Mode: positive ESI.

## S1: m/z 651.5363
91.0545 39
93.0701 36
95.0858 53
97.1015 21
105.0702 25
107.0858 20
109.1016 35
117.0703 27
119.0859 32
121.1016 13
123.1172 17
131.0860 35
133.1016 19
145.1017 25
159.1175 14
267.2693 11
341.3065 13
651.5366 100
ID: Ion C43H71O4+, likely [M+H-H2O]+ of C43H72O5; structure open. Class: Glycerolipids. Estimated probability 0.95. RT 1017 s.
Peak formulas, by exact mass: 651.5366: precursor | 341.3065: C21H41O3+ | 267.2693: C18H35O+ | 159.1175: C12H15+ | 145.1017: C11H13+ | 133.1016: C10H13+ | 131.0860: C10H11+ | 123.1172: C9H15+ | 121.1016: C9H13+ | 119.0859: C9H11+ | 117.0703: C9H9+ | 109.1016: C8H13+ | 107.0858: C8H11+ | 105.0702: C8H9+ | 97.1015: C7H13+ | 95.0858: C7H11+ | 93.0701: C7H9+ | 91.0545: C7H7+

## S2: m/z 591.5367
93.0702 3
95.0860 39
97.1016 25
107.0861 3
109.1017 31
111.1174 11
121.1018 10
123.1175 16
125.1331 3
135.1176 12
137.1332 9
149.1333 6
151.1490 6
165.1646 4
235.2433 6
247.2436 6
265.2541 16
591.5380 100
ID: Composition C38H71O4+; not identified further. Class: Glycerolipids. Estimated probability 1.00. RT 1050 s.
Peak formulas, by exact mass: 591.5380: precursor | 265.2541: C18H33O+ | 247.2436: C18H31+ | 235.2433: C17H31+ | 165.1646: C12H21+ | 151.1490: C11H19+ | 149.1333: C11H17+ | 137.1332: C10H17+ | 135.1176: C10H15+ | 125.1331: C9H17+ | 123.1175: C9H15+ | 121.1018: C9H13+ | 111.1174: C8H15+ | 109.1017: C8H13+ | 107.0861: C8H11+ | 97.1016: C7H13+ | 95.0860: C7H11+ | 93.0702: C7H9+

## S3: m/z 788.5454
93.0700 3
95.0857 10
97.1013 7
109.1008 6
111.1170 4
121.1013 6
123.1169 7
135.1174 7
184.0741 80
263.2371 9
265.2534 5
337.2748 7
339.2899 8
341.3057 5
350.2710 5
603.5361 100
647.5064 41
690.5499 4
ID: Fragments are those of a phosphatidylserine. Mass fits PS 36:2, C42H78NO10P, as [M+H]+. Sum composition; the individual chains are not resolved. RT 1068 s.
Peak formulas, by exact mass: 647.5064: C39H70NO4P+• | 603.5361: C39H71O4+ | 350.2710: C21H36NO3+ | 341.3057: C21H41O3+ | 339.2899: C21H39O3+ | 337.2748: C21H37O3+ | 265.2534: C18H33O+ | 263.2371: C18H31O+ | 135.1174: C10H15+ | 123.1169: C9H15+ | 121.1013: C9H13+ | 111.1170: C8H15+ | 109.1008: C8H13+ | 97.1013: C7H13+ | 95.0857: C7H11+

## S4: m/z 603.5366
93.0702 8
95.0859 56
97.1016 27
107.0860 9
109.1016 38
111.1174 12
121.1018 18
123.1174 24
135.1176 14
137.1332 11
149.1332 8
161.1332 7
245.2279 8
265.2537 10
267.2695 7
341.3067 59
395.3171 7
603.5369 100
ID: Composition C39H71O4+; not identified further. Estimated probability 1.00. RT 1075 s.
Peak formulas, by exact mass: 603.5369: precursor | 395.3171: C24H43O4+ | 341.3067: C21H41O3+ | 267.2695: C18H35O+ | 265.2537: C18H33O+ | 245.2279: C18H29+ | 161.1332: C12H17+ | 149.1332: C11H17+ | 137.1332: C10H17+ | 135.1176: C10H15+ | 123.1174: C9H15+ | 121.1018: C9H13+ | 111.1174: C8H15+ | 109.1016: C8H13+ | 107.0860: C8H11+ | 97.1016: C7H13+ | 95.0859: C7H11+ | 93.0702: C7H9+

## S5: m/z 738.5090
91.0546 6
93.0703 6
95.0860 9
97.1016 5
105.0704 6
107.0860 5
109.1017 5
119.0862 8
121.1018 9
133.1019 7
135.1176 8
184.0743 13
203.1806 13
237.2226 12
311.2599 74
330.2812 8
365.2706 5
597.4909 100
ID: Composition C41H73NO8P+; not identified further. Estimated probability 1.00. RT 1061 s.
Peak formulas, by exact mass: 597.4909: C39H65O4+ | 365.2706: C22H37O4+ | 330.2812: C22H36NO+ | 311.2599: C19H35O3+ | 237.2226: C16H29O+ | 203.1806: C15H23+ | 184.0743: C5H15NO4P+ | 135.1176: C10H15+ | 133.1019: C10H13+ | 121.1018: C9H13+ | 119.0862: C9H11+ | 109.1017: C8H13+ | 107.0860: C8H11+ | 105.0704: C8H9+ | 97.1016: C7H13+ | 95.0860: C7H11+ | 93.0703: C7H9+ | 91.0546: C7H7+

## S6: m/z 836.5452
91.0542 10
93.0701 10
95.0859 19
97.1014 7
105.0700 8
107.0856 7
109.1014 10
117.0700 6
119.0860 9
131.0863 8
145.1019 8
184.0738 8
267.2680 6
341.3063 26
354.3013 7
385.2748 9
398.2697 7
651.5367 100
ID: [M+H]+ of PS 40:6, C46H78NO10P (rule-based lipid annotation). Sum composition; the individual chains are not resolved. RT 1037 s.
Peak formulas, by exact mass: 385.2748: C25H37O3+ | 354.3013: C21H40NO3+ | 341.3063: C21H41O3+ | 145.1019: C11H13+ | 131.0863: C10H11+ | 119.0860: C9H11+ | 117.0700: C9H9+ | 109.1014: C8H13+ | 107.0856: C8H11+ | 105.0700: C8H9+ | 97.1014: C7H13+ | 95.0859: C7H11+ | 93.0701: C7H9+ | 91.0542: C7H7+

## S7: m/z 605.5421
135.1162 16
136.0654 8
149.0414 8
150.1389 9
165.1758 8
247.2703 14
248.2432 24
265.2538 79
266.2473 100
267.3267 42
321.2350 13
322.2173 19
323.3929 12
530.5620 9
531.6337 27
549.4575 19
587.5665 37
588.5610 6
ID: Not annotated. RT 1037 s.

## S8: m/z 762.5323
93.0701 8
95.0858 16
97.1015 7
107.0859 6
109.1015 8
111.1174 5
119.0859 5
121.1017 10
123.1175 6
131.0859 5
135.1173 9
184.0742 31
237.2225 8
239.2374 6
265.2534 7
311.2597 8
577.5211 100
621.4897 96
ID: phosphatidylserine; PS 34:1; C40H76NO10P; [M+H]+. Only the total of carbons and double bonds is known. RT 1029 s.
Peak formulas, by exact mass: 621.4897: C34H70O7P+ | 577.5211: C37H69O4+ | 311.2597: C19H35O3+ | 265.2534: C18H33O+ | 239.2374: C16H31O+ | 237.2225: C16H29O+ | 135.1173: C10H15+ | 131.0859: C10H11+ | 123.1175: C9H15+ | 121.1017: C9H13+ | 119.0859: C9H11+ | 111.1174: C8H15+ | 109.1015: C8H13+ | 107.0859: C8H11+ | 97.1015: C7H13+ | 95.0858: C7H11+ | 93.0701: C7H9+

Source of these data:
Sample origin: Homo sapiens
MS platform: LTQ Orbitrap Velos
Sample metadata: time: 24 h; strain: HEK293T-ACE2; material: cells; treatment: mock infection
Project: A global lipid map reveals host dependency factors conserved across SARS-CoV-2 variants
